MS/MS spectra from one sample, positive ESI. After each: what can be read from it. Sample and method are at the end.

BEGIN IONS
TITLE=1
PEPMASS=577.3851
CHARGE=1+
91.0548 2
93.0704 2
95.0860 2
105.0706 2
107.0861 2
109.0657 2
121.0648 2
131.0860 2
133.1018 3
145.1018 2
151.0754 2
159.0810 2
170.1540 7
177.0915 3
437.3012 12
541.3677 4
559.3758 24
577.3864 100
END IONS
Best ion formula, uncertain: C32H53N2O7+. Confidence 0.88. Eluted at 8.0 min.
Assigned peaks: m/z 577.3864 C32H53N2O7+ (precursor); m/z 559.3758 C32H51N2O6+ (H2O lost); m/z 437.3012 C24H41N2O5+; m/z 177.0915 C11H13O2+; m/z 170.1540 C10H20NO+; m/z 159.0810 C11H11O+; m/z 151.0754 C9H11O2+; m/z 131.0860 C10H11+; m/z 121.0648 C8H9O+; m/z 109.0657 C7H9O+; m/z 107.0861 C8H11+; m/z 105.0706 C8H9+; m/z 95.0860 C7H11+; m/z 93.0704 C7H9+; m/z 91.0548 C7H7+

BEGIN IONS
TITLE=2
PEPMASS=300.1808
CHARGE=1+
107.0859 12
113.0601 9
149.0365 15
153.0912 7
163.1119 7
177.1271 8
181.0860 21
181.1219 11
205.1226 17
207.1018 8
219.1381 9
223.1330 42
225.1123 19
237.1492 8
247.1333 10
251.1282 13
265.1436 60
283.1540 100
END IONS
Ion C15H26NO5+, likely [M+NH4]+ of C15H22O5; structure open. Confidence 0.98. Eluted at 6.8 min.
Assigned peaks: m/z 283.1540 C15H23O5+ (NH3 lost); m/z 265.1436 C15H21O4+ (H2O + NH3 lost); m/z 251.1282 C14H19O4+ (CH7NO lost); m/z 247.1333 C15H19O3+ (2 H2O + NH3 lost); m/z 237.1492 C14H21O3+ (CH5NO2 lost); m/z 225.1123 C12H17O4+ (C3H9NO lost); m/z 223.1330 C13H19O3+ (C2H7NO2 lost); m/z 219.1381 C14H19O2+ (CH7NO3 lost); m/z 207.1018 C12H15O3+ (C3H11NO2 lost); m/z 205.1226 C13H17O2+ (C2H9NO3 lost); m/z 181.1219 C11H17O2+; m/z 181.0860 C10H13O3+; m/z 177.1271 C12H17O+; m/z 163.1119 C11H15O+; m/z 153.0912 C9H13O2+; m/z 113.0601 C6H9O2+; m/z 107.0859 C8H11+

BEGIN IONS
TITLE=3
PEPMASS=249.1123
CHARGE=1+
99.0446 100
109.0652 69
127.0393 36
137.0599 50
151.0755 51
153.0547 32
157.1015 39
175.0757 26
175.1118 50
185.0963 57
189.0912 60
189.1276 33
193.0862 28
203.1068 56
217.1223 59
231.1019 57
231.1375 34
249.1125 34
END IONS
Composition C14H17O4+; not identified further. Confidence 1.00. Eluted at 7.9 min.
Assigned peaks: m/z 249.1125 C14H17O4+ (precursor); m/z 231.1019 C14H15O3+ (H2O lost); m/z 203.1068 C13H15O2+ (CH2O2 lost); m/z 193.0862 C11H13O3+ (C3H4O lost); m/z 189.0912 C12H13O2+ (C2H4O2 lost); m/z 185.0963 C13H13O+ (CH2O2 + H2O lost); m/z 175.1118 C12H15O+ (C2H2O3 lost); m/z 175.0757 C11H11O2+ (C3H6O2 lost); m/z 157.1015 C12H13+ (C2H4O4 lost); m/z 153.0547 C8H9O3+ (C6H8O lost); m/z 151.0755 C9H11O2+ (C5H6O2 lost); m/z 137.0599 C8H9O2+; m/z 127.0393 C6H7O3+; m/z 109.0652 C7H9O+; m/z 99.0446 C5H7O2+

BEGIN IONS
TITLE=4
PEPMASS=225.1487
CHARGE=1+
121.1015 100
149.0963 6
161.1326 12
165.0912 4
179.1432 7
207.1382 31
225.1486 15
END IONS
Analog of 2-Methyl-3-methoxy-4-phenylbutyric acid (COC(Cc1ccccc1)C(C)C(=O)O); mass difference +16.0313, +CH4. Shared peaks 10, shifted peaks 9. Formula C13H20O3, [M+H]+. Treat the relationship as a lead only. Eluted at 6.5 min.
Assigned peaks: m/z 225.1486 C13H21O3+ (precursor); m/z 207.1382 C13H19O2+ (H2O lost); m/z 179.1432 C12H19O+ (CH2O2 lost); m/z 165.0912 C10H13O2+ (C3H8O lost); m/z 161.1326 C12H17+ (CH2O2 + H2O lost); m/z 149.0963 C10H13O+ (C3H8O2 lost); m/z 121.1015 C9H13+

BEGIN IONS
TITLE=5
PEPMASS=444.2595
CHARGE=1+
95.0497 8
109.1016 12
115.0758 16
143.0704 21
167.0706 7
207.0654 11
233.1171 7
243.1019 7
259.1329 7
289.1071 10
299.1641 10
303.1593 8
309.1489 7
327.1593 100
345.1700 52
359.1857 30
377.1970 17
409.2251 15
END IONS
Ion C22H38NO8+, likely [M+NH4]+ of C22H34O8; structure open. Confidence 0.98. Eluted at 7.1 min.
Assigned peaks: m/z 377.1970 C21H29O6+ (CH9NO2 lost); m/z 359.1857 C21H27O5+ (CH11NO3 lost); m/z 345.1700 C20H25O5+ (C2H13NO3 lost); m/z 327.1593 C20H23O4+; m/z 243.1019 C15H15O3+; m/z 233.1171 C14H17O3+; m/z 207.0654 C11H11O4+; m/z 167.0706 C9H11O3+; m/z 143.0704 C7H11O3+; m/z 115.0758 C6H11O2+; m/z 109.1016 C8H13+; m/z 95.0497 C6H7O+

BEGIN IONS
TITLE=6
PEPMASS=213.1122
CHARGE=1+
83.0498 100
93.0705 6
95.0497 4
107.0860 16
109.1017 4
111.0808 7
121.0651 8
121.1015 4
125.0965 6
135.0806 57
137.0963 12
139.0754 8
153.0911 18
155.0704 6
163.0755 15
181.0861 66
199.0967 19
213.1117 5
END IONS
Composition C11H17O4+; not identified further. Confidence 1.00. Eluted at 6.5 min.
Assigned peaks: m/z 213.1117 C11H17O4+ (precursor); m/z 199.0967 C10H15O4+ (CH2 lost); m/z 181.0861 C10H13O3+ (CH4O lost); m/z 163.0755 C10H11O2+ (CH6O2 lost); m/z 155.0704 C8H11O3+ (C3H6O lost); m/z 153.0911 C9H13O2+ (C2H4O2 lost); m/z 139.0754 C8H11O2+ (C3H6O2 lost); m/z 137.0963 C9H13O+ (C2H4O3 lost); m/z 135.0806 C9H11O+ (C2H6O3 lost); m/z 125.0965 C8H13O+ (C3H4O3 lost); m/z 121.1015 C9H13+ (C2H4O4 lost); m/z 121.0651 C8H9O+ (C3H8O3 lost); m/z 111.0808 C7H11O+; m/z 109.1017 C8H13+; m/z 107.0860 C8H11+; m/z 95.0497 C6H7O+; m/z 93.0705 C7H9+; m/z 83.0498 C5H7O+

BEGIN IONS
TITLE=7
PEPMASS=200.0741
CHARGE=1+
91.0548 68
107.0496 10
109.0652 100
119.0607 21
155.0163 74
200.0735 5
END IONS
Composition C9H14NO2S+; not identified further. Class: Benzene and substituted derivatives. Confidence 1.00. Eluted at 7.1 min.
Assigned peaks: m/z 200.0735 C9H14NO2S+ (precursor); m/z 155.0163 C7H7O2S+ (C2H7N lost); m/z 109.0652 C7H9O+ (C2H5NOS lost); m/z 107.0496 C7H7O+ (C2H7NOS lost); m/z 91.0548 C7H7+

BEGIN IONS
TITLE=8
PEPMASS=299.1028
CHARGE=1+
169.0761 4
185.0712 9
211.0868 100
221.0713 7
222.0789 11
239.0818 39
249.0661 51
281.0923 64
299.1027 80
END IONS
Ion C16H15N2O4+, likely [M+H]+ of C16H14N2O4; structure open. Class: Harmala alkaloids. Confidence 0.96. Eluted at 7.6 min.
Possible structures for C16H14N2O4 [M+H]+ (probability): COC(=O)C(O)CC(=O)c1nccc2c1[nH]c1ccccc12 (in silico): 0.15; something else: 0.85
Assigned peaks: m/z 299.1027 C16H15N2O4+ (precursor); m/z 281.0923 C16H13N2O3+ (H2O lost); m/z 249.0661 C15H9N2O2+ (CH6O2 lost); m/z 239.0818 C14H11N2O2+ (C2H4O2 lost); m/z 222.0789 C14H10N2O+•; m/z 221.0713 C14H9N2O+ (C2H6O3 lost); m/z 211.0868 C13H11N2O+ (C3H4O3 lost); m/z 185.0712 C11H9N2O+; m/z 169.0761 C11H9N2+

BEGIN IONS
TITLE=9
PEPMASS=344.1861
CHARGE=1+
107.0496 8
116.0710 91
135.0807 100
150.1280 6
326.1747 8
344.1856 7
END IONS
Composition C20H26NO4+; not identified further. Class: Benzene and substituted derivatives. Confidence 1.00. Eluted at 7.3 min.
Assigned peaks: m/z 344.1856 C20H26NO4+ (precursor); m/z 150.1280 C10H16N+; m/z 135.0807 C9H11O+; m/z 116.0710 C5H10NO2+; m/z 107.0496 C7H7O+

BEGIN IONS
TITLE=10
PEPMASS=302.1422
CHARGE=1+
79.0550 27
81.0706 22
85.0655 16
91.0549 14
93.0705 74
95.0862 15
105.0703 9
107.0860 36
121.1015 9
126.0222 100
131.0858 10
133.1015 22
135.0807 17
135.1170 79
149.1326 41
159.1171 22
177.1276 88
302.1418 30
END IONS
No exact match. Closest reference: FA 18:3 amide of taurine ([M+H]+ 386.2360), shifted by -84.0939 (-C6H12). (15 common, 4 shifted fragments) Formula C14H23NO4S, [M+H]+. The scaffold is a hypothesis. Eluted at 7.0 min.
Assigned peaks: m/z 302.1418 C14H24NO4S+ (precursor); m/z 177.1276 C12H17O+; m/z 159.1171 C12H15+; m/z 149.1326 C11H17+; m/z 135.1170 C10H15+; m/z 131.0858 C10H11+; m/z 126.0222 C2H8NO3S+; m/z 121.1015 C9H13+; m/z 107.0860 C8H11+; m/z 105.0703 C8H9+; m/z 95.0862 C7H11+; m/z 93.0705 C7H9+; m/z 81.0706 C6H9+; m/z 79.0550 C6H7+

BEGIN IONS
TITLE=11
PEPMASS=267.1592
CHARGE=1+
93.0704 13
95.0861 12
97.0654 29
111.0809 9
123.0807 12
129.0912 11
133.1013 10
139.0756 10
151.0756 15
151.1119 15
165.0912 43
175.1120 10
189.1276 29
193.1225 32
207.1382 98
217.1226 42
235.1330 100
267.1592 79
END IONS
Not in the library, but it fragments like Methyl jasmonate (CCC=CCC1C(=O)CCC1CC(=O)OC) offset by +42.0106 = +C2H2O. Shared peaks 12, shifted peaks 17. That gives C15H22O4 ([M+H]+). The scaffold is a hypothesis. Eluted at 7.8 min.
Assigned peaks: m/z 267.1592 C15H23O4+ (precursor); m/z 235.1330 C14H19O3+ (CH4O lost); m/z 217.1226 C14H17O2+ (CH6O2 lost); m/z 207.1382 C13H19O2+ (C2H4O2 lost); m/z 193.1225 C12H17O2+ (C3H6O2 lost); m/z 189.1276 C13H17O+ (C2H6O3 lost); m/z 175.1120 C12H15O+ (C3H8O3 lost); m/z 165.0912 C10H13O2+; m/z 151.1119 C10H15O+; m/z 151.0756 C9H11O2+; m/z 139.0756 C8H11O2+; m/z 123.0807 C8H11O+; m/z 111.0809 C7H11O+; m/z 97.0654 C6H9O+; m/z 95.0861 C7H11+; m/z 93.0704 C7H9+

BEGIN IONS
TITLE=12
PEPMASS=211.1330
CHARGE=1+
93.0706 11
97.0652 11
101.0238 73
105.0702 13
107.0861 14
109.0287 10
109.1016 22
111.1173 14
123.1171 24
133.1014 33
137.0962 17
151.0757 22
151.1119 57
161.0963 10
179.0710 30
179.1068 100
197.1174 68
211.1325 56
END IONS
Composition C12H19O3+; not identified further. Confidence 1.00. Eluted at 7.9 min.
Assigned peaks: m/z 211.1325 C12H19O3+ (precursor); m/z 197.1174 C11H17O3+ (CH2 lost); m/z 179.1068 C11H15O2+ (CH4O lost); m/z 161.0963 C11H13O+ (CH6O2 lost); m/z 151.1119 C10H15O+ (C2H4O2 lost); m/z 151.0757 C9H11O2+ (C3H8O lost); m/z 137.0962 C9H13O+ (C3H6O2 lost); m/z 123.1171 C9H15+ (C3H4O3 lost); m/z 111.1173 C8H15+; m/z 109.1016 C8H13+; m/z 109.0287 C6H5O2+; m/z 107.0861 C8H11+; m/z 105.0702 C8H9+; m/z 101.0238 C4H5O3+; m/z 97.0652 C6H9O+; m/z 93.0706 C7H9+

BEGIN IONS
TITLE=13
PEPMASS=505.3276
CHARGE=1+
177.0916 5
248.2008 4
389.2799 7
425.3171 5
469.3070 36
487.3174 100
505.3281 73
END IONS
Composition C28H45N2O6+; not identified further. Confidence 0.97. Eluted at 7.3 min.
Assigned peaks: m/z 505.3281 C28H45N2O6+ (precursor); m/z 487.3174 C28H43N2O5+ (H2O lost); m/z 469.3070 C28H41N2O4+ (2 H2O lost); m/z 425.3171 C27H41N2O2+ (CH4O4 lost); m/z 389.2799 C23H37N2O3+; m/z 248.2008 C16H26NO+; m/z 177.0916 C11H13O2+

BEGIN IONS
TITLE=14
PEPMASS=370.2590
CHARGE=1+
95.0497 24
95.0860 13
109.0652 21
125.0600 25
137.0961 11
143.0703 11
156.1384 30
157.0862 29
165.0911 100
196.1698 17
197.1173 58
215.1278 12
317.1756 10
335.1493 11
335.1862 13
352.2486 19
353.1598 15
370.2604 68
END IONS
Composition C20H36NO5+; not identified further. Confidence 0.99. Eluted at 7.1 min.
Assigned peaks: m/z 370.2604 C20H36NO5+ (precursor); m/z 352.2486 C20H34NO4+ (H2O lost); m/z 215.1278 C11H19O4+; m/z 197.1173 C11H17O3+; m/z 196.1698 C12H22NO+; m/z 165.0911 C10H13O2+; m/z 157.0862 C8H13O3+; m/z 156.1384 C9H18NO+; m/z 143.0703 C7H11O3+; m/z 137.0961 C9H13O+; m/z 125.0600 C7H9O2+; m/z 109.0652 C7H9O+; m/z 95.0860 C7H11+; m/z 95.0497 C6H7O+

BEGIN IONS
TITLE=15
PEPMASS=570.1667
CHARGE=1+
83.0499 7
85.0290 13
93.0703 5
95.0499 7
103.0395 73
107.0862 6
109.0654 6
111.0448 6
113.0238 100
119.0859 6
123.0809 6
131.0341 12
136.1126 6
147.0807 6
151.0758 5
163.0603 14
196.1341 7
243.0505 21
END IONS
Composition C21H32NO17+; not identified further. Class: Carboxylic acids and derivatives. Confidence 0.92. Eluted at 7.0 min.
Assigned peaks: m/z 243.0505 C10H11O7+; m/z 196.1341 C11H18NO2+; m/z 163.0603 C6H11O5+; m/z 151.0758 C9H11O2+; m/z 147.0807 C10H11O+; m/z 131.0341 C5H7O4+; m/z 123.0809 C8H11O+; m/z 119.0859 C9H11+; m/z 113.0238 C5H5O3+; m/z 111.0448 C6H7O2+; m/z 109.0654 C7H9O+; m/z 107.0862 C8H11+; m/z 103.0395 C4H7O3+; m/z 95.0499 C6H7O+; m/z 93.0703 C7H9+; m/z 85.0290 C4H5O2+; m/z 83.0499 C5H7O+

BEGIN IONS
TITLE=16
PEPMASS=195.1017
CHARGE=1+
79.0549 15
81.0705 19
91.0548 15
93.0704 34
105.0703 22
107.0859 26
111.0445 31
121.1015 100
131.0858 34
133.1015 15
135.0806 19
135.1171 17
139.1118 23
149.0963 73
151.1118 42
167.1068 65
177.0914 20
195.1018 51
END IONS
Composition C11H15O3+; not identified further. Confidence 0.99. Eluted at 7.1 min.
Assigned peaks: m/z 195.1018 C11H15O3+ (precursor); m/z 177.0914 C11H13O2+ (H2O lost); m/z 167.1068 C10H15O2+ (CO lost); m/z 151.1118 C10H15O+ (CO2 lost); m/z 149.0963 C10H13O+ (CH2O2 lost); m/z 139.1118 C9H15O+ (C2O2 lost); m/z 135.0806 C9H11O+ (C2H4O2 lost); m/z 131.0858 C10H11+ (CH2O2 + H2O lost); m/z 121.1015 C9H13+ (C2H2O3 lost); m/z 111.0445 C6H7O2+ (C5H8O lost); m/z 107.0859 C8H11+ (C3H4O3 lost); m/z 105.0703 C8H9+ (C3H6O3 lost); m/z 93.0704 C7H9+; m/z 91.0548 C7H7+; m/z 81.0705 C6H9+; m/z 79.0549 C6H7+

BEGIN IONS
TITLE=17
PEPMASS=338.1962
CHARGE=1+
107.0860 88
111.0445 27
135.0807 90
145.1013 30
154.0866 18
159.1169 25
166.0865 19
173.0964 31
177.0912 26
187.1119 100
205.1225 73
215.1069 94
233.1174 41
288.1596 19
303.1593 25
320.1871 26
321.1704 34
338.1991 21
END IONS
Composition C18H28NO5+; not identified further. Confidence 0.99. Eluted at 7.4 min.
Assigned peaks: m/z 338.1991 C18H28NO5+ (precursor); m/z 321.1704 C18H25O5+ (NH3 lost); m/z 320.1871 C18H26NO4+ (H2O lost); m/z 303.1593 C18H23O4+ (H2O + NH3 lost); m/z 288.1596 C17H22NO3+ (CH6O2 lost); m/z 233.1174 C14H17O3+; m/z 205.1225 C13H17O2+; m/z 187.1119 C13H15O+; m/z 177.0912 C11H13O2+; m/z 173.0964 C12H13O+; m/z 166.0865 C9H12NO2+; m/z 159.1169 C12H15+; m/z 154.0866 C8H12NO2+; m/z 135.0807 C9H11O+; m/z 111.0445 C6H7O2+; m/z 107.0860 C8H11+

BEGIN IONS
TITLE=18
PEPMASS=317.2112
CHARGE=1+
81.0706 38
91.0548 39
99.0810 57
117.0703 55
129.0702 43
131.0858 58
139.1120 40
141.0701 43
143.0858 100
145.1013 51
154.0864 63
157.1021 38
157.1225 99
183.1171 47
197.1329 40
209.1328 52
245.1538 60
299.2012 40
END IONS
Composition C20H29O3+; not identified further. Confidence 1.00. Eluted at 7.6 min.
Assigned peaks: m/z 299.2012 C20H27O2+ (H2O lost); m/z 245.1538 C16H21O2+ (C4H8O lost); m/z 197.1329 C15H17+; m/z 183.1171 C14H15+; m/z 157.1225 C9H17O2+; m/z 157.1021 C12H13+; m/z 143.0858 C11H11+; m/z 141.0701 C11H9+; m/z 139.1120 C9H15O+; m/z 131.0858 C10H11+; m/z 129.0702 C10H9+; m/z 117.0703 C9H9+; m/z 99.0810 C6H11O+; m/z 91.0548 C7H7+; m/z 81.0706 C6H9+

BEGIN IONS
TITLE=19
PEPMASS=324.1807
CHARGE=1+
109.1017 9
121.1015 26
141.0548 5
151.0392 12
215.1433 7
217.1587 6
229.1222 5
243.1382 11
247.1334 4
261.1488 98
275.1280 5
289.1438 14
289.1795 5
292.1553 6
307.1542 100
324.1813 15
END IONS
Ion C17H26NO5+, likely [M+NH4]+ of C17H22O5; structure open. Confidence 0.99. Eluted at 6.9 min.
Assigned peaks: m/z 324.1813 C17H26NO5+ (precursor); m/z 307.1542 C17H23O5+ (NH3 lost); m/z 292.1553 C16H22NO4+ (CH4O lost); m/z 289.1438 C17H21O4+ (H2O + NH3 lost); m/z 275.1280 C16H19O4+ (CH7NO lost); m/z 261.1488 C16H21O3+ (CH5NO2 lost); m/z 247.1334 C15H19O3+ (C2H7NO2 lost); m/z 243.1382 C16H19O2+ (CH7NO3 lost); m/z 229.1222 C15H17O2+ (C2H9NO3 lost); m/z 217.1587 C15H21O+; m/z 215.1433 C15H19O+; m/z 151.0392 C8H7O3+; m/z 141.0548 C7H9O3+; m/z 121.1015 C9H13+; m/z 109.1017 C8H13+

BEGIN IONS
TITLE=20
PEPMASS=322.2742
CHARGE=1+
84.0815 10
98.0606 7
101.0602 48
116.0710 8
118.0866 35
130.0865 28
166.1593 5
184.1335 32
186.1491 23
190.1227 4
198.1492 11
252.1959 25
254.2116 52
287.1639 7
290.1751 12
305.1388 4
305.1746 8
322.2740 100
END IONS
Ion C20H36NO2+, likely [M+H]+ of C20H35NO2; structure open. Confidence 0.88. Eluted at 7.9 min.
Assigned peaks: m/z 322.2740 C20H36NO2+ (precursor); m/z 254.2116 C15H28NO2+ (C5H8 lost); m/z 252.1959 C15H26NO2+ (C5H10 lost); m/z 198.1492 C11H20NO2+; m/z 186.1491 C10H20NO2+; m/z 184.1335 C10H18NO2+; m/z 166.1593 C11H20N+; m/z 130.0865 C6H12NO2+; m/z 118.0866 C5H12NO2+; m/z 116.0710 C5H10NO2+; m/z 101.0602 C5H9O2+; m/z 98.0606 C5H8NO+; m/z 84.0815 C5H10N+

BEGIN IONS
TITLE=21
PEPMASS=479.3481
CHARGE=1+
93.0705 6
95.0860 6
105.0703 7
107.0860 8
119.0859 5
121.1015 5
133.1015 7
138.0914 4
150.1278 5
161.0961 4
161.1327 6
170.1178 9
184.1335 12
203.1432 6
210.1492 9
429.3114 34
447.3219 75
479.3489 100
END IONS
Ion C27H47N2O5+, likely [M+H]+ of C27H46N2O5; structure open. Confidence 0.97. Eluted at 6.5 min.
Assigned peaks: m/z 479.3489 C27H47N2O5+ (precursor); m/z 447.3219 C26H43N2O4+ (CH4O lost); m/z 429.3114 C26H41N2O3+ (CH6O2 lost); m/z 210.1492 C12H20NO2+; m/z 203.1432 C14H19O+; m/z 184.1335 C10H18NO2+; m/z 170.1178 C9H16NO2+; m/z 161.1327 C12H17+; m/z 161.0961 C11H13O+; m/z 150.1278 C10H16N+; m/z 138.0914 C8H12NO+; m/z 121.1015 C9H13+; m/z 119.0859 C9H11+; m/z 107.0860 C8H11+; m/z 105.0703 C8H9+; m/z 95.0860 C7H11+; m/z 93.0705 C7H9+

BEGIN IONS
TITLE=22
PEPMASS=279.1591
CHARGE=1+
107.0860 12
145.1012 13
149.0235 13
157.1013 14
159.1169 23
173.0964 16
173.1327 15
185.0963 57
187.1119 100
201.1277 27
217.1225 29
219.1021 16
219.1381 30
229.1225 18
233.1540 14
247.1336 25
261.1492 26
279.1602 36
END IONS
Composition C16H23O4+; not identified further. Confidence 1.00. Eluted at 7.1 min.
Assigned peaks: m/z 279.1602 C16H23O4+ (precursor); m/z 261.1492 C16H21O3+ (H2O lost); m/z 247.1336 C15H19O3+ (CH4O lost); m/z 233.1540 C15H21O2+ (CH2O2 lost); m/z 229.1225 C15H17O2+ (CH6O2 lost); m/z 219.1381 C14H19O2+ (C2H4O2 lost); m/z 219.1021 C13H15O3+ (C3H8O lost); m/z 217.1225 C14H17O2+ (C2H6O2 lost); m/z 201.1277 C14H17O+ (C2H6O3 lost); m/z 187.1119 C13H15O+ (C3H8O3 lost); m/z 185.0963 C13H13O+ (C3H10O3 lost); m/z 173.1327 C13H17+; m/z 173.0964 C12H13O+; m/z 159.1169 C12H15+; m/z 157.1013 C12H13+; m/z 149.0235 C8H5O3+; m/z 107.0860 C8H11+

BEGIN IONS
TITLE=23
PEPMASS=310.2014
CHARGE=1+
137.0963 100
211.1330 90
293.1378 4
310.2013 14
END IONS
Composition C17H28NO4+; not identified further. Confidence 1.00. Eluted at 6.8 min.
Assigned peaks: m/z 310.2013 C17H28NO4+ (precursor); m/z 211.1330 C12H19O3+ (C5H9NO lost); m/z 137.0963 C9H13O+

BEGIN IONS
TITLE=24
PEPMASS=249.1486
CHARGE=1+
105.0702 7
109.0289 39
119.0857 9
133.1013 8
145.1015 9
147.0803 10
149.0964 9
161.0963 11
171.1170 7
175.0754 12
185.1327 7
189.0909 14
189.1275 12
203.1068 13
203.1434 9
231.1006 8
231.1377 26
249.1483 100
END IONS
Composition C15H21O3+; not identified further. Confidence 1.00. Eluted at 6.6 min.
Assigned peaks: m/z 249.1483 C15H21O3+ (precursor); m/z 231.1377 C15H19O2+ (H2O lost); m/z 203.1434 C14H19O+ (CH2O2 lost); m/z 203.1068 C13H15O2+ (C2H6O lost); m/z 189.1275 C13H17O+ (C2H4O2 lost); m/z 189.0909 C12H13O2+ (C3H8O lost); m/z 185.1327 C14H17+ (CH2O2 + H2O lost); m/z 175.0754 C11H11O2+ (C4H10O lost); m/z 171.1170 C13H15+ (C2H6O3 lost); m/z 161.0963 C11H13O+ (C4H8O2 lost); m/z 149.0964 C10H13O+; m/z 147.0803 C10H11O+; m/z 119.0857 C9H11+; m/z 109.0289 C6H5O2+; m/z 105.0702 C8H9+

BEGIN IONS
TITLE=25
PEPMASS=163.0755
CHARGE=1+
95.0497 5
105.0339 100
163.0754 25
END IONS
Ion C10H11O2+, likely [M+H]+ of C10H10O2; structure open. Confidence 0.91. Eluted at 7.3 min.
Possible structures for C10H10O2 [M+H]+ (probability): Allyl benzoate, C=CCOC(=O)c1ccccc1: 0.30; Benzoylacetone, CC(=O)CC(=O)c1ccccc1: 0.30; 1-(7-methoxycyclohepta-1,3,4,6-tetraen-1-yl)ethanone, COC1=CC=C=CC=C1C(C)=O: 0.09; something else: 0.31
Assigned peaks: m/z 163.0754 C10H11O2+ (precursor); m/z 105.0339 C7H5O+ (C3H6O lost); m/z 95.0497 C6H7O+ (C4H4O lost)

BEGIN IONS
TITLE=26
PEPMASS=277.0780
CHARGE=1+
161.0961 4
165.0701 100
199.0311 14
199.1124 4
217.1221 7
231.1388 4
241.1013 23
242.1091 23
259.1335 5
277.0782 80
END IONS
Composition C19H14Cl+; not identified further. Class: Triphenyl compounds. Confidence 0.99. Eluted at 8.0 min.
Assigned peaks: m/z 277.0782 C19H14Cl+ (precursor); m/z 242.1091 C19H14+•; m/z 241.1013 C19H13+ (HCl lost); m/z 199.0311 C13H8Cl+ (C6H6 lost); m/z 165.0701 C13H9+

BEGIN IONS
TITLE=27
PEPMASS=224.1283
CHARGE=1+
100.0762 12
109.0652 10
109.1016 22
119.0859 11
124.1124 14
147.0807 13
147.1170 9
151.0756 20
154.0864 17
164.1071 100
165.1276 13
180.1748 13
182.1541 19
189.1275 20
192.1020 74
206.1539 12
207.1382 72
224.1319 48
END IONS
Composition C12H18NO3+; not identified further. Confidence 1.00. Eluted at 7.1 min.
Assigned peaks: m/z 192.1020 C11H14NO2+ (CH4O lost); m/z 165.1276 C11H17O+ (CHNO2 lost); m/z 164.1071 C10H14NO+ (C2H4O2 lost); m/z 154.0864 C8H12NO2+ (C4H6O lost); m/z 151.0756 C9H11O2+ (C3H7NO lost); m/z 147.1170 C11H15+ (CH3NO3 lost); m/z 147.0807 C10H11O+ (C2H7NO2 lost); m/z 124.1124 C8H14N+; m/z 119.0859 C9H11+; m/z 109.1016 C8H13+; m/z 109.0652 C7H9O+; m/z 100.0762 C5H10NO+

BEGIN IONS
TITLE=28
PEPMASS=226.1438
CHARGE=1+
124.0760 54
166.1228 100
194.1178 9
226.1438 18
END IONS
Ion C12H20NO3+, likely [M+H]+ of C12H19NO3; structure open. Class: Carboxylic acids and derivatives. Confidence 0.93. Eluted at 7.0 min.
Possible structures for C12H19NO3 [M+H]+ (probability): methyl 2-(3-oxo-2-azaspiro[4.5]decan-2-yl)acetate, COC(=O)CN1CC2(CCCCC2)CC1=O (in silico): 0.20; something else: 0.80
Assigned peaks: m/z 226.1438 C12H20NO3+ (precursor); m/z 194.1178 C11H16NO2+ (CH4O lost); m/z 166.1228 C10H16NO+ (C2H4O2 lost); m/z 124.0760 C7H10NO+

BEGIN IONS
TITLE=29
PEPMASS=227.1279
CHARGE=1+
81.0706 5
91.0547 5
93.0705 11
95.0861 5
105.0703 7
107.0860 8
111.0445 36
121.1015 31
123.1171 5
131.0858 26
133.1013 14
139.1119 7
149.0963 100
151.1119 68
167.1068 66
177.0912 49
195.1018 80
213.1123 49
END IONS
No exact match. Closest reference: Methyl jasmonate, CCC=CCC1C(=O)CCC1CC(=O)OC ([M+H]+ 225.1485), shifted by +1.9793 (+O -CH2). (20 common, 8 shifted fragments) Formula C12H18O4, [M+H]+. The formula is firmer than the structure. Eluted at 7.0 min.
Assigned peaks: m/z 195.1018 C11H15O3+ (CH4O lost); m/z 177.0912 C11H13O2+ (CH6O2 lost); m/z 167.1068 C10H15O2+ (C2H4O2 lost); m/z 151.1119 C10H15O+ (C2H4O3 lost); m/z 149.0963 C10H13O+ (C2H6O3 lost); m/z 131.0858 C10H11+ (C2H8O4 lost); m/z 123.1171 C9H15+; m/z 121.1015 C9H13+; m/z 111.0445 C6H7O2+; m/z 107.0860 C8H11+; m/z 105.0703 C8H9+; m/z 95.0861 C7H11+; m/z 93.0705 C7H9+; m/z 91.0547 C7H7+; m/z 81.0706 C6H9+

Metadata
Source given for the study: environmental samples
MS platform: Q Exactive
Preparation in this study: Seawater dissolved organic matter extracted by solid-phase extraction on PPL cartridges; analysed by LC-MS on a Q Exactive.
Extract: solid-phase extraction, PPL cartridge
Material: seawater dissolved organic matter
Setting: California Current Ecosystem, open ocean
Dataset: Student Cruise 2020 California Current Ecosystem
Keywords: DOM, Ocean, CCE
